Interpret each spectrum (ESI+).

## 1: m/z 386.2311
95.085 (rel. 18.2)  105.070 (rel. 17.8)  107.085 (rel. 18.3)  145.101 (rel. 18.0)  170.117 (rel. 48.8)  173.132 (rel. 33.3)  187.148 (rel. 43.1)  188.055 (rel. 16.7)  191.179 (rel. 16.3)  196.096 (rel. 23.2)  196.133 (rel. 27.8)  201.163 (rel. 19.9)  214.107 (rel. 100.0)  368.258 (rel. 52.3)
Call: Assigned ions: 214.107 C10H16NO4+, 187.148 C14H19+, 173.132 C13H17+, 170.117 C9H16NO2+. Ion C23H32NO4+, likely [M+H]+ of C23H31NO4; structure open. tR 9.1 min.

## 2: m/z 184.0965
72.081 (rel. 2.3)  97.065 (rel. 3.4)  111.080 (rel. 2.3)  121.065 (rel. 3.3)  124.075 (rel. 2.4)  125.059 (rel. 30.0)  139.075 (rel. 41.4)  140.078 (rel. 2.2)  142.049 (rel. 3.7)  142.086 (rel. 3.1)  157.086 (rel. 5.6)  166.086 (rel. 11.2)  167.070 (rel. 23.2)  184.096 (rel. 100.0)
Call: Main product ions: 167.070 C9H11O3+, 166.086 C9H12NO2+, 157.086 C8H13O3+, 142.049 C6H8NO3+, 139.075 C8H11O2+, 125.059 C7H9O2+. Ion C9H14NO3+, likely [M+H]+ of C9H13NO3; structure open. tR 9.1 min.
Structure candidates for C9H13NO3 [M+H]+, most likely first: 3-Aipta, CC(=O)C1=C(O)C(C(C)C)NC1=O: 0.15 | none of these: 0.85

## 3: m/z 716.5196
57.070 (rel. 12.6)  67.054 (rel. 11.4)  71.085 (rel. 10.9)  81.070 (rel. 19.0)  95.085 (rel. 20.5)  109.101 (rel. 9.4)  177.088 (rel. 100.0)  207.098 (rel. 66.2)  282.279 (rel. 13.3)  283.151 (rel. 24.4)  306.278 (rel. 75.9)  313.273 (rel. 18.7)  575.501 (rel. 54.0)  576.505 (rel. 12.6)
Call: Peaks explained: 575.501 C37H67O4+, 306.278 C20H36NO+. Fragments are those of a phosphatidylethanolamine. Mass fits PE 34:2, C39H74NO8P, as [M+H]+. tR 9.1 min.

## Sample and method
Source: Alternaria
MS platform: Q Exactive
Study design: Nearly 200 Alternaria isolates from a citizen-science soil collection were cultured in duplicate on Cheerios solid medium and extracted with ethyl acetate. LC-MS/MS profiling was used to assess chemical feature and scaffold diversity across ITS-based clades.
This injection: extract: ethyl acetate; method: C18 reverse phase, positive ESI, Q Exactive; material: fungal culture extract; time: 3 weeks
Project: Chemical and Genetic Fungal Diversity
Tags: LCMS, ALTERNARIA
MassIVE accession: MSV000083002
